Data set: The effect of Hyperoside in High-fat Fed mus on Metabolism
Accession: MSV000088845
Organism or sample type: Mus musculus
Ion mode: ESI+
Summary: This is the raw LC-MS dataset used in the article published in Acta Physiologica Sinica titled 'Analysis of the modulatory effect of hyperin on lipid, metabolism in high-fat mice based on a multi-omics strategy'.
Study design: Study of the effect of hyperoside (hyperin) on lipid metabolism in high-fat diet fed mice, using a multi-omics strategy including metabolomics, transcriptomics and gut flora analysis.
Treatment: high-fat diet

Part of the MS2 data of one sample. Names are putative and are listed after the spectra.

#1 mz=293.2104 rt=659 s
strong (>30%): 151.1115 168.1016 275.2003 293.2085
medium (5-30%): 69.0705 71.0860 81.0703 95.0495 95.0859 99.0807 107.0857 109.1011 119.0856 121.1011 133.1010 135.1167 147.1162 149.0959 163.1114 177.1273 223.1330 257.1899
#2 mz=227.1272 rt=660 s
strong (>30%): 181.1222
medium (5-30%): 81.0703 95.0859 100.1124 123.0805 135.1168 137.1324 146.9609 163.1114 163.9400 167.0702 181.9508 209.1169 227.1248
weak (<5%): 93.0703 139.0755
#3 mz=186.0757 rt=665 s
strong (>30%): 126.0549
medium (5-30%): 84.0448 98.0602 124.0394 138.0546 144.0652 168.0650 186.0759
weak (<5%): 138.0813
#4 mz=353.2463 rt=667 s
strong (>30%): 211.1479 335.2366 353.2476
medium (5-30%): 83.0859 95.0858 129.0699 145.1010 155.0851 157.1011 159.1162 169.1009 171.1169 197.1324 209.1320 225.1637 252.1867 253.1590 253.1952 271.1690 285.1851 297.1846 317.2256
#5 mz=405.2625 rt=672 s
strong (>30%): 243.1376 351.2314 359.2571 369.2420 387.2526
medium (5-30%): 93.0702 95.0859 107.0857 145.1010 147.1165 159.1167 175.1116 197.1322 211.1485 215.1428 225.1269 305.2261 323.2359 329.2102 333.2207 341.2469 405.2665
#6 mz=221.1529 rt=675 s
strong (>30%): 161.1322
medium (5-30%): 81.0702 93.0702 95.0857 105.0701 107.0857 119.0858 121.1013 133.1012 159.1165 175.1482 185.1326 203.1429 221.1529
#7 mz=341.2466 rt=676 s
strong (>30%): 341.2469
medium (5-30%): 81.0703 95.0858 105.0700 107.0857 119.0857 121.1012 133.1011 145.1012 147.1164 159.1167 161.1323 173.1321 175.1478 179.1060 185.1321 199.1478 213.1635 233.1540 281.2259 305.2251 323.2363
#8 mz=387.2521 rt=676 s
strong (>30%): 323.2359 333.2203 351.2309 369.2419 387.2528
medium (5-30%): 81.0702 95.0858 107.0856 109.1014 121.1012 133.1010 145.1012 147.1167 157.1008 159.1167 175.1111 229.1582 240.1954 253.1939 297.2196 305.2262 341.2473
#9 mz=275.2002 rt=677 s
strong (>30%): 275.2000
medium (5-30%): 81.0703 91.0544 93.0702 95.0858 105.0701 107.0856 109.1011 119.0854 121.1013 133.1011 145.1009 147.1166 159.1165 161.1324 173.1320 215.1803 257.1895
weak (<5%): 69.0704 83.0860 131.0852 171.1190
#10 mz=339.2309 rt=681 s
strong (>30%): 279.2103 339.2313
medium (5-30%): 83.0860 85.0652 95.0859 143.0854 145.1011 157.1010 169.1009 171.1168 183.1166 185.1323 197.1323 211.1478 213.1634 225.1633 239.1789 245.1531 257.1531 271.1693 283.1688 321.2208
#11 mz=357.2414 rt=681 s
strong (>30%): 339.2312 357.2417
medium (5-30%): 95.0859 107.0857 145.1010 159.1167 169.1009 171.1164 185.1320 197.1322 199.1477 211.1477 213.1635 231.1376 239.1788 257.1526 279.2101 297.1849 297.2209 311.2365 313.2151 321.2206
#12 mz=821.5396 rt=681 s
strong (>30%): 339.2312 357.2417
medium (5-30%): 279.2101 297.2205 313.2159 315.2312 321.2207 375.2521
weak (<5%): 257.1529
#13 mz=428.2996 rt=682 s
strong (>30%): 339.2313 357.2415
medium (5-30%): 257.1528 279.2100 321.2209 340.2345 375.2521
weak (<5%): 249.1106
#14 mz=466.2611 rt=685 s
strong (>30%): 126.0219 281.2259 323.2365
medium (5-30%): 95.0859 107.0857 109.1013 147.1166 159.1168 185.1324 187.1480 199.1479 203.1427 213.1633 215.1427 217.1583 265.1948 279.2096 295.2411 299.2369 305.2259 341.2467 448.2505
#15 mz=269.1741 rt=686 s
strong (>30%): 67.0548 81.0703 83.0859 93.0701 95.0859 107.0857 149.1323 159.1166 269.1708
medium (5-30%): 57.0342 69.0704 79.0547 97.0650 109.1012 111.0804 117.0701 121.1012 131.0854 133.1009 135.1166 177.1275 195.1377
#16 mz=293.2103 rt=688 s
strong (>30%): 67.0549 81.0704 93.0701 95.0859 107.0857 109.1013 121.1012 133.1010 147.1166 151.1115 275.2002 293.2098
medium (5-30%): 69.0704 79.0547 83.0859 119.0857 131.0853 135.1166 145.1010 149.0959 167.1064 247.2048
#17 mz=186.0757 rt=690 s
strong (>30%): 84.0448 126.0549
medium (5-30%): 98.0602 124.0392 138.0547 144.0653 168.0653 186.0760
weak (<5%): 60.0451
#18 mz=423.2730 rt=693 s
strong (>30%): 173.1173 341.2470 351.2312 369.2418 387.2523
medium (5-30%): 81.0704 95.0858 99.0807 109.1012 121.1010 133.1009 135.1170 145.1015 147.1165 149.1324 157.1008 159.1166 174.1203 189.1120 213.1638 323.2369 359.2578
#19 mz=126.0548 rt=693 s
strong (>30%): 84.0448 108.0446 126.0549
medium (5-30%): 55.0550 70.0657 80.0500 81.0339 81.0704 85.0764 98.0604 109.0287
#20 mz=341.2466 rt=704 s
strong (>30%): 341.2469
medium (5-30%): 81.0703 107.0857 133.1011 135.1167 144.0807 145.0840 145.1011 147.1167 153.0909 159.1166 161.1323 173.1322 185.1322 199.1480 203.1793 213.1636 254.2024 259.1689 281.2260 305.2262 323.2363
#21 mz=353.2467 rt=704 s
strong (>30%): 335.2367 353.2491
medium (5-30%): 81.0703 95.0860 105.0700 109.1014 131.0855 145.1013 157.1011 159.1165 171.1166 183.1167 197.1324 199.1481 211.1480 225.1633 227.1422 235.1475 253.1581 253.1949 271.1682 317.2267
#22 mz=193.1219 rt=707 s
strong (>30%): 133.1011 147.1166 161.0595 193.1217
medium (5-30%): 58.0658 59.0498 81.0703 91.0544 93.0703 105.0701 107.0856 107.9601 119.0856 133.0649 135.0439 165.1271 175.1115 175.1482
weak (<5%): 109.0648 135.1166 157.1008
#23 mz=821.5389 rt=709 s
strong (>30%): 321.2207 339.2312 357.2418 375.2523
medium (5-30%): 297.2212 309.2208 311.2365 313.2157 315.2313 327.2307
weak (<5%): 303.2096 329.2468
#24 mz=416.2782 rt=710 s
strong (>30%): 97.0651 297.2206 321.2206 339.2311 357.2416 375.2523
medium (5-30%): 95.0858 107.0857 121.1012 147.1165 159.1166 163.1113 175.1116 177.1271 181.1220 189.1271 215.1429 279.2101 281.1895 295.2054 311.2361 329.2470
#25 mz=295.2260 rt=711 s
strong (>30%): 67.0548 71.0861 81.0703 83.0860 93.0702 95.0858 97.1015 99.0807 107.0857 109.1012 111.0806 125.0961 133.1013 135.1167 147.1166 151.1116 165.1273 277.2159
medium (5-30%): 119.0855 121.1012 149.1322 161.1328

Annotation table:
1 (293.2104): Ion formula C18H29O3+; adduct and structure open.
Peaks:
- 69.0705 C5H9+
- 71.0860 C5H11+
- 81.0703 C6H9+
- 95.0495 C6H7O+ loss of C12H22O2
- 95.0859 C7H11+ loss of C11H18O3
- 99.0807 C6H11O+ loss of C12H18O2
- 107.0857 C8H11+ loss of C10H18O3
- 109.1011 C8H13+ loss of C10H16O3
- 119.0856 C9H11+ loss of C9H18O3
- 121.1011 C9H13+ loss of C9H16O3
- 133.1010 C10H13+ loss of C8H16O3
- 135.1167 C10H15+ loss of C8H14O3
- 147.1162 C11H15+ loss of C7H14O3
- 149.0959 C10H13O+ loss of C8H16O2
- 151.1115 C10H15O+ loss of C8H14O2
- 163.1114 C11H15O+ loss of C7H14O2
- 177.1273 C12H17O+ loss of C6H12O2
- 223.1330 C13H19O3+ loss of C5H10
- 257.1899 C18H25O+ loss of 2 H2O
- 275.2003 C18H27O2+ loss of H2O
- 293.2085 C18H29O3+ precursor
2 (227.1272): Ion C12H19O4+, likely [M+H]+ of C12H18O4; structure open.
Peaks:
- 81.0703 C6H9+ loss of C6H10O4
- 93.0703 C7H9+ loss of C5H10O4
- 95.0859 C7H11+ loss of C5H8O4
- 123.0805 C8H11O+ loss of C4H8O3
- 135.1168 C10H15+ loss of C2H4O4
- 137.1324 C10H17+ loss of C2H2O4
- 139.0755 C8H11O2+ loss of C4H8O2
- 163.1114 C11H15O+ loss of CH2O2 + H2O
- 167.0702 C9H11O3+ loss of C3H8O
- 181.1222 C11H17O2+ loss of CH2O2
- 209.1169 C12H17O3+ loss of H2O
3 (186.0757): Ion formula C8H12NO4+; adduct and structure open.
Peaks:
- 84.0448 C4H6NO+ loss of C4H6O3
- 98.0602 C5H8NO+ loss of C3H4O3
- 124.0394 C6H6NO2+ loss of C2H6O2
- 126.0549 C6H8NO2+ loss of C2H4O2
- 138.0546 C7H8NO2+ loss of CH4O2
- 144.0652 C6H10NO3+ loss of C2H2O
- 168.0650 C8H10NO3+ loss of H2O
- 186.0759 C8H12NO4+ precursor
Candidates, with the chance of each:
- CC(=O)NC1C2OCC(O2)C(O)C1O as [M+H-H2O]+ (0.06)
- N-acetylglucosamine, CC(=O)NC1C(O)OC(CO)C(O)C1O as [M+H-2H2O]+ (0.05)
- CC(=O)NC1=CC(O)C(CO)OC1O as [M+H-H2O]+ (0.03)
- other (0.86)
4 (353.2463): Ion formula C24H33O2+; adduct and structure open. Class: Steroids and steroid derivatives.
Peaks:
- 83.0859 C6H11+
- 95.0858 C7H11+
- 129.0699 C10H9+
- 145.1010 C11H13+
- 155.0851 C12H11+ loss of C12H22O2
- 157.1011 C12H13+ loss of C12H20O2
- 159.1162 C12H15+ loss of C12H18O2
- 169.1009 C13H13+ loss of C11H20O2
- 171.1169 C13H15+ loss of C11H18O2
- 197.1324 C15H17+ loss of C9H16O2
- 209.1320 C16H17+ loss of C8H16O2
- 211.1479 C16H19+ loss of C8H14O2
- 225.1637 C17H21+ loss of C7H12O2
- 252.1867 C19H24+•
- 253.1590 C18H21O+ loss of C6H12O
- 253.1952 C19H25+ loss of C5H8O2
- 271.1690 C18H23O2+ loss of C6H10
- 285.1851 C19H25O2+ loss of C5H8
- 297.1846 C20H25O2+ loss of C4H8
- 317.2256 C24H29+ loss of 2 H2O
- 335.2366 C24H31O+ loss of H2O
- 353.2476 C24H33O2+ precursor
5 (405.2625): Ion C24H37O5+, likely [M+H]+ of C24H36O5; structure open. Class: Steroids and steroid derivatives.
Peaks:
- 93.0702 C7H9+
- 95.0859 C7H11+
- 107.0857 C8H11+
- 145.1010 C11H13+
- 147.1165 C11H15+
- 159.1167 C12H15+
- 175.1116 C12H15O+
- 197.1322 C15H17+
- 211.1485 C16H19+ loss of C8H18O5
- 215.1428 C15H19O+ loss of C9H18O4
- 243.1376 C16H19O2+ loss of C8H18O3
- 305.2261 C23H29+ loss of CH8O5
- 329.2102 C21H29O3+ loss of C3H8O2
- 333.2207 C24H29O+ loss of H8O4
- 341.2469 C23H33O2+ loss of CH2O2 + H2O
- 351.2314 C24H31O2+ loss of 3 H2O
- 359.2571 C23H35O3+ loss of CH2O2
- 369.2420 C24H33O3+ loss of 2 H2O
- 387.2526 C24H35O4+ loss of H2O
- 405.2665 C24H37O5+ precursor
Candidates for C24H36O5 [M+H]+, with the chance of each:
- 12alpha-hydroxy-3,7-diketocholanic acid, CC(CCC(=O)O)C1CCC2C3C(=O)CC4CC(=O)CCC4(C)C3CC(O)C12C (0.15)
- 3alpha,12alpha-Dihydroxy-6-oxo-5beta-chol-7-en-24-oic Acid, CC(CCC(=O)O)C1CCC2C3=CC(=O)C4CC(O)CCC4(C)C3CC(O)C21C (0.09)
- 6,7-diketolithocholic acid, CC(CCC(=O)O)C1CCC2C3C(=O)C(=O)C4CC(O)CCC4(C)C3CCC12C (0.04)
- 3alpha-Hydroxy-1,7-dioxo-5beta-cholan-24-oic Acid, CC(CCC(=O)O)C1CCC2C3C(=O)CC4CC(O)CC(=O)C4(C)C3CCC12C (0.04)
- 2beta,3beta-Dihydroxy-6-oxo-5alpha-chol-7-en-24-oic acid, CC(CCC(=O)O)C1CCC2C3=CC(=O)C4CC(O)C(O)CC4(C)C3CCC21C (0.03)
- other (0.65)
6 (221.1529): Ion formula C14H21O2+; adduct and structure open.
Peaks:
- 81.0702 C6H9+ loss of C8H12O2
- 93.0702 C7H9+ loss of C7H12O2
- 95.0857 C7H11+ loss of C7H10O2
- 105.0701 C8H9+ loss of C6H12O2
- 107.0857 C8H11+ loss of C6H10O2
- 119.0858 C9H11+ loss of C5H10O2
- 121.1013 C9H13+ loss of C5H8O2
- 133.1012 C10H13+ loss of C4H8O2
- 159.1165 C12H15+ loss of C2H6O2
- 161.1322 C12H17+ loss of C2H4O2
- 175.1482 C13H19+ loss of CH2O2
- 185.1326 C14H17+ loss of 2 H2O
- 203.1429 C14H19O+ loss of H2O
- 221.1529 C14H21O2+ precursor
7 (341.2466): Ion formula C23H33O2+; adduct and structure open. Class: Steroids and steroid derivatives.
Peaks:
- 81.0703 C6H9+
- 95.0858 C7H11+
- 105.0700 C8H9+
- 107.0857 C8H11+
- 119.0857 C9H11+
- 121.1012 C9H13+
- 133.1011 C10H13+
- 145.1012 C11H13+ loss of C12H20O2
- 147.1164 C11H15+ loss of C12H18O2
- 159.1167 C12H15+ loss of C11H18O2
- 161.1323 C12H17+ loss of C11H16O2
- 173.1321 C13H17+ loss of C10H16O2
- 175.1478 C13H19+ loss of C10H14O2
- 179.1060 C11H15O2+ loss of C12H18
- 185.1321 C14H17+ loss of C9H16O2
- 199.1478 C15H19+ loss of C8H14O2
- 213.1635 C16H21+ loss of C7H12O2
- 233.1540 C15H21O2+ loss of C8H12
- 281.2259 C21H29+ loss of C2H4O2
- 323.2363 C23H31O+ loss of H2O
- 341.2469 C23H33O2+ precursor
8 (387.2521): Ion formula C24H35O4+; adduct and structure open. Class: Steroids and steroid derivatives.
Peaks:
- 81.0702 C6H9+
- 95.0858 C7H11+
- 107.0856 C8H11+
- 109.1014 C8H13+
- 121.1012 C9H13+
- 133.1010 C10H13+
- 145.1012 C11H13+
- 147.1167 C11H15+
- 157.1008 C12H13+
- 159.1167 C12H15+
- 175.1111 C12H15O+
- 229.1582 C16H21O+ loss of C8H14O3
- 305.2262 C23H29+ loss of CH6O4
- 323.2359 C23H31O+ loss of CH2O2 + H2O
- 333.2203 C24H29O+ loss of 3 H2O
- 341.2473 C23H33O2+ loss of CH2O2
- 351.2309 C24H31O2+ loss of 2 H2O
- 369.2419 C24H33O3+ loss of H2O
- 387.2528 C24H35O4+ precursor
9 (275.2002): Ion formula C18H27O2+; adduct and structure open. Class: Fatty Acyls.
Peaks:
- 69.0704 C5H9+
- 81.0703 C6H9+ loss of C12H18O2
- 83.0860 C6H11+ loss of C12H16O2
- 91.0544 C7H7+ loss of C11H20O2
- 93.0702 C7H9+ loss of C11H18O2
- 95.0858 C7H11+ loss of C11H16O2
- 105.0701 C8H9+ loss of C10H18O2
- 107.0856 C8H11+ loss of C10H16O2
- 109.1011 C8H13+ loss of C10H14O2
- 119.0854 C9H11+ loss of C9H16O2
- 121.1013 C9H13+ loss of C9H14O2
- 131.0852 C10H11+ loss of C8H16O2
- 133.1011 C10H13+ loss of C8H14O2
- 145.1009 C11H13+ loss of C7H14O2
- 147.1166 C11H15+ loss of C7H12O2
- 159.1165 C12H15+ loss of C6H12O2
- 161.1324 C12H17+ loss of C6H10O2
- 173.1320 C13H17+ loss of C5H10O2
- 215.1803 C16H23+ loss of C2H4O2
- 257.1895 C18H25O+ loss of H2O
- 275.2000 C18H27O2+ precursor
10 (339.2309): Ion formula C23H31O2+; adduct and structure open. Class: Steroids and steroid derivatives. May be an in-source fragment of 11.
Peaks:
- 83.0860 C6H11+
- 85.0652 C5H9O+
- 95.0859 C7H11+
- 143.0854 C11H11+ loss of C12H20O2
- 145.1011 C11H13+ loss of C12H18O2
- 157.1010 C12H13+ loss of C11H18O2
- 169.1009 C13H13+ loss of C10H18O2
- 171.1168 C13H15+ loss of C10H16O2
- 183.1166 C14H15+ loss of C9H16O2
- 185.1323 C14H17+ loss of C9H14O2
- 197.1323 C15H17+ loss of C8H14O2
- 211.1478 C16H19+ loss of C7H12O2
- 213.1634 C16H21+ loss of C7H10O2
- 225.1633 C17H21+ loss of C6H10O2
- 239.1789 C18H23+ loss of C5H8O2
- 245.1531 C16H21O2+ loss of C7H10
- 257.1531 C17H21O2+ loss of C6H10
- 271.1693 C18H23O2+ loss of C5H8
- 279.2103 C21H27+ loss of C2H4O2
- 283.1688 C19H23O2+ loss of C4H8
- 321.2208 C23H29O+ loss of H2O
- 339.2313 C23H31O2+ precursor
11 (357.2414): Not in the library, but it fragments like 9-acetyl-17-hydroxy-10,14-dimethyl-20-oxahexacyclo[11.9.0.0<2,10>.0<4,9>.0<14, 19>.0<19,21>]docosane (CC(=O)C12CCCCC1CC1C3CC4OC45CC(O)CCC5(C)C3CCC12C) offset by -30.0470 = -C2H6. Formula C23H32O3, [M+H]+. Treat the relationship as a lead only. May be an in-source fragment of 12.
Peaks:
- 95.0859 C7H11+
- 107.0857 C8H11+
- 145.1010 C11H13+
- 159.1167 C12H15+ loss of C11H18O3
- 169.1009 C13H13+ loss of C10H20O3
- 171.1164 C13H15+ loss of C10H18O3
- 185.1320 C14H17+ loss of C9H16O3
- 197.1322 C15H17+ loss of C8H16O3
- 199.1477 C15H19+ loss of C8H14O3
- 211.1477 C16H19+ loss of C7H14O3
- 213.1635 C16H21+ loss of C7H12O3
- 279.2101 C21H27+ loss of C2H6O3
- 297.2209 C21H29O+ loss of C2H4O2
- 311.2365 C22H31O+ loss of CH2O2
- 321.2206 C23H29O+ loss of 2 H2O
- 339.2312 C23H31O2+ loss of H2O
- 357.2417 C23H33O3+ precursor
12 (821.5396): Ion formula C46H77O12+; adduct and structure open. Class: Steroids and steroid derivatives.
Peaks:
- 257.1529 C17H21O2+
- 279.2101 C21H27+
- 297.2205 C21H29O+
- 313.2159 C21H29O2+
- 315.2312 C21H31O2+
- 321.2207 C23H29O+
- 339.2312 C23H31O2+
- 357.2417 C23H33O3+
- 375.2521 C23H35O4+
13 (428.2996): Ion C23H42NO6+, likely [M+NH4]+ of C23H38O6; structure open. Class: Steroids and steroid derivatives.
Peaks:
- 279.2100 C21H27+ loss of C2H15NO6
- 339.2313 C23H31O2+ loss of H11NO4
- 357.2415 C23H33O3+ loss of H9NO3
- 375.2521 C23H35O4+ loss of 2 H2O + NH3
14 (466.2611): Ion formula C25H40NO5S+; adduct and structure open. Class: Steroids and steroid derivatives.
Peaks:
- 95.0859 C7H11+
- 107.0857 C8H11+
- 109.1013 C8H13+
- 126.0219 C2H8NO3S+
- 147.1166 C11H15+
- 159.1168 C12H15+
- 185.1324 C14H17+
- 187.1480 C14H19+
- 199.1479 C15H19+
- 203.1427 C14H19O+
- 213.1633 C16H21+
- 215.1427 C15H19O+
- 217.1583 C15H21O+
- 265.1948 C20H25+
- 281.2259 C21H29+ loss of C4H11NO5S
- 295.2411 C22H31+ loss of C3H9NO5S
- 299.2369 C21H31O+ loss of C4H9NO4S
- 305.2259 C23H29+ loss of C2H11NO5S
- 323.2365 C23H31O+ loss of C2H9NO4S
- 341.2467 C23H33O2+ loss of C2H7NO3S
- 448.2505 C25H38NO4S+ loss of H2O
15 (269.1741): Ion formula C15H25O4+; adduct and structure open.
Peaks:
- 57.0342 C3H5O+
- 67.0548 C5H7+
- 69.0704 C5H9+
- 79.0547 C6H7+ loss of C9H18O4
- 81.0703 C6H9+ loss of C9H16O4
- 83.0859 C6H11+ loss of C9H14O4
- 93.0701 C7H9+ loss of C8H16O4
- 95.0859 C7H11+ loss of C8H14O4
- 97.0650 C6H9O+ loss of C9H16O3
- 107.0857 C8H11+ loss of C7H14O4
- 109.1012 C8H13+ loss of C7H12O4
- 111.0804 C7H11O+ loss of C8H14O3
- 117.0701 C9H9+ loss of C6H16O4
- 121.1012 C9H13+ loss of C6H12O4
- 131.0854 C10H11+ loss of C5H14O4
- 133.1009 C10H13+ loss of C5H12O4
- 135.1166 C10H15+ loss of C5H10O4
- 149.1323 C11H17+ loss of C4H8O4
- 159.1166 C12H15+ loss of C3H10O4
- 177.1275 C12H17O+ loss of C3H8O3
- 195.1377 C12H19O2+ loss of C3H6O2
16 (293.2103): Ion formula C18H29O3+; adduct and structure open. Class: Fatty Acyls.
Peaks:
- 67.0549 C5H7+
- 69.0704 C5H9+
- 79.0547 C6H7+
- 81.0704 C6H9+
- 83.0859 C6H11+
- 93.0701 C7H9+
- 95.0859 C7H11+ loss of C11H18O3
- 107.0857 C8H11+ loss of C10H18O3
- 109.1013 C8H13+ loss of C10H16O3
- 119.0857 C9H11+ loss of C9H18O3
- 121.1012 C9H13+ loss of C9H16O3
- 131.0853 C10H11+ loss of C8H18O3
- 133.1010 C10H13+ loss of C8H16O3
- 135.1166 C10H15+ loss of C8H14O3
- 145.1010 C11H13+ loss of C7H16O3
- 147.1166 C11H15+ loss of C7H14O3
- 149.0959 C10H13O+ loss of C8H16O2
- 151.1115 C10H15O+ loss of C8H14O2
- 167.1064 C10H15O2+ loss of C8H14O
- 247.2048 C17H27O+ loss of CH2O2
- 275.2002 C18H27O2+ loss of H2O
- 293.2098 C18H29O3+ precursor
17 (186.0757): Ion formula C8H12NO4+; adduct and structure open.
Peaks:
- 60.0451 C2H6NO+ loss of C6H6O3
- 84.0448 C4H6NO+ loss of C4H6O3
- 98.0602 C5H8NO+ loss of C3H4O3
- 124.0392 C6H6NO2+ loss of C2H6O2
- 126.0549 C6H8NO2+ loss of C2H4O2
- 138.0547 C7H8NO2+ loss of CH4O2
- 144.0653 C6H10NO3+ loss of C2H2O
- 168.0653 C8H10NO3+ loss of H2O
- 186.0760 C8H12NO4+ precursor
18 (423.2730): Ion C24H39O6+, likely [M+H]+ of C24H38O6; structure open.
Peaks:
- 81.0704 C6H9+
- 95.0858 C7H11+
- 99.0807 C6H11O+
- 109.1012 C8H13+
- 121.1010 C9H13+
- 133.1009 C10H13+
- 135.1170 C10H15+
- 145.1015 C11H13+
- 147.1165 C11H15+
- 149.1324 C11H17+
- 157.1008 C12H13+
- 159.1166 C12H15+
- 173.1173 C9H17O3+
- 189.1120 C9H17O4+
- 213.1638 C16H21+
- 323.2369 C23H31O+ loss of CH8O5
- 341.2470 C23H33O2+ loss of CH6O4
- 351.2312 C24H31O2+ loss of H8O4
- 359.2578 C23H35O3+ loss of CH2O2 + H2O
- 369.2418 C24H33O3+ loss of 3 H2O
- 387.2523 C24H35O4+ loss of 2 H2O
19 (126.0548): Ion formula C6H8NO2+; adduct and structure open. May be an in-source fragment.
Peaks:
- 55.0550 C4H7+ loss of C2HNO2
- 70.0657 C4H8N+ loss of C2O2
- 80.0500 C5H6N+ loss of CH2O2
- 81.0339 C5H5O+ loss of CH3NO
- 84.0448 C4H6NO+ loss of C2H2O
- 98.0604 C5H8NO+ loss of CO
- 108.0446 C6H6NO+ loss of H2O
- 109.0287 C6H5O2+ loss of NH3
- 126.0549 C6H8NO2+ precursor
20 (341.2466): Ion formula C23H33O2+; adduct and structure open. Class: Steroids and steroid derivatives.
Peaks:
- 81.0703 C6H9+
- 107.0857 C8H11+
- 133.1011 C10H13+
- 135.1167 C10H15+
- 145.1011 C11H13+ loss of C12H20O2
- 147.1167 C11H15+ loss of C12H18O2
- 153.0909 C9H13O2+ loss of C14H20
- 159.1166 C12H15+ loss of C11H18O2
- 161.1323 C12H17+ loss of C11H16O2
- 173.1322 C13H17+ loss of C10H16O2
- 185.1322 C14H17+ loss of C9H16O2
- 199.1480 C15H19+ loss of C8H14O2
- 203.1793 C15H23+ loss of C8H10O2
- 213.1636 C16H21+ loss of C7H12O2
- 254.2024 C19H26+•
- 259.1689 C17H23O2+ loss of C6H10
- 281.2260 C21H29+ loss of C2H4O2
- 305.2262 C23H29+ loss of 2 H2O
- 323.2363 C23H31O+ loss of H2O
- 341.2469 C23H33O2+ precursor
21 (353.2467): Ion formula C24H33O2+; adduct and structure open. Class: Steroids and steroid derivatives.
Peaks:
- 81.0703 C6H9+
- 95.0860 C7H11+
- 105.0700 C8H9+
- 109.1014 C8H13+
- 131.0855 C10H11+
- 145.1013 C11H13+
- 157.1011 C12H13+ loss of C12H20O2
- 159.1165 C12H15+ loss of C12H18O2
- 171.1166 C13H15+ loss of C11H18O2
- 183.1167 C14H15+ loss of C10H18O2
- 197.1324 C15H17+ loss of C9H16O2
- 199.1481 C15H19+ loss of C9H14O2
- 211.1480 C16H19+ loss of C8H14O2
- 225.1633 C17H21+ loss of C7H12O2
- 227.1422 C16H19O+ loss of C8H14O
- 235.1475 C18H19+ loss of C6H14O2
- 253.1581 C18H21O+ loss of C6H12O
- 253.1949 C19H25+ loss of C5H8O2
- 317.2267 C24H29+ loss of 2 H2O
- 335.2367 C24H31O+ loss of H2O
- 353.2491 C24H33O2+ precursor
22 (193.1219): Ion formula C12H17O2+; adduct and structure open.
Peaks:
- 59.0498 C3H7O+ loss of C9H10O
- 81.0703 C6H9+ loss of C6H8O2
- 91.0544 C7H7+ loss of C5H10O2
- 93.0703 C7H9+ loss of C5H8O2
- 105.0701 C8H9+ loss of C4H8O2
- 107.0856 C8H11+ loss of C4H6O2
- 109.0648 C7H9O+ loss of C5H8O
- 119.0856 C9H11+ loss of C3H6O2
- 133.0649 C9H9O+ loss of C3H8O
- 133.1011 C10H13+ loss of C2H4O2
- 135.0439 C8H7O2+ loss of C4H10
- 135.1166 C10H15+ loss of C2H2O2
- 147.1166 C11H15+ loss of CH2O2
- 157.1008 C12H13+ loss of 2 H2O
- 165.1271 C11H17O+ loss of CO
- 175.1115 C12H15O+ loss of H2O
- 193.1217 C12H17O2+ precursor
23 (821.5389): Ion formula C46H77O12+; adduct and structure open. Class: Steroids and steroid derivatives.
Peaks:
- 297.2212 C21H29O+
- 309.2208 C22H29O+
- 311.2365 C22H31O+
- 313.2157 C21H29O2+
- 315.2313 C21H31O2+
- 321.2207 C23H29O+
- 329.2468 C22H33O2+
- 339.2312 C23H31O2+
- 357.2418 C23H33O3+
- 375.2523 C23H35O4+
24 (416.2782): Ion formula probably C25H38NO4+.
Peaks:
- 95.0858 C7H11+
- 97.0651 C6H9O+
- 107.0857 C8H11+
- 121.1012 C9H13+
- 147.1165 C11H15+
- 159.1166 C12H15+
- 163.1113 C11H15O+
- 175.1116 C12H15O+
- 177.1271 C12H17O+
- 181.1220 C11H17O2+
- 189.1271 C13H17O+
- 215.1429 C15H19O+
- 279.2101 C21H27+ loss of C4H11NO4
- 281.1895 C20H25O+ loss of C5H13NO3
- 295.2054 C21H27O+ loss of C4H11NO3
- 297.2206 C21H29O+ loss of C4H9NO3
- 311.2361 C22H31O+ loss of C3H7NO3
- 321.2206 C23H29O+ loss of C2H9NO3
- 329.2470 C22H33O2+ loss of C3H5NO2
- 339.2311 C23H31O2+ loss of C2H7NO2
- 357.2416 C23H33O3+ loss of C2H5NO
- 375.2523 C23H35O4+ loss of C2H3N
25 (295.2260): Ion formula C18H31O3+; adduct and structure open.
Peaks:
- 67.0548 C5H7+
- 71.0861 C5H11+
- 81.0703 C6H9+
- 83.0860 C6H11+
- 93.0702 C7H9+
- 95.0858 C7H11+
- 97.1015 C7H13+ loss of C11H18O3
- 99.0807 C6H11O+ loss of C12H20O2
- 107.0857 C8H11+ loss of C10H20O3
- 109.1012 C8H13+ loss of C10H18O3
- 111.0806 C7H11O+ loss of C11H20O2
- 119.0855 C9H11+ loss of C9H20O3
- 121.1012 C9H13+ loss of C9H18O3
- 125.0961 C8H13O+ loss of C10H18O2
- 133.1013 C10H13+ loss of C8H18O3
- 135.1167 C10H15+ loss of C8H16O3
- 147.1166 C11H15+ loss of C7H16O3
- 149.1322 C11H17+ loss of C7H14O3
- 151.1116 C10H15O+ loss of C8H16O2
- 161.1328 C12H17+ loss of C6H14O3
- 165.1273 C11H17O+ loss of C7H14O2
- 277.2159 C18H29O2+ loss of H2O
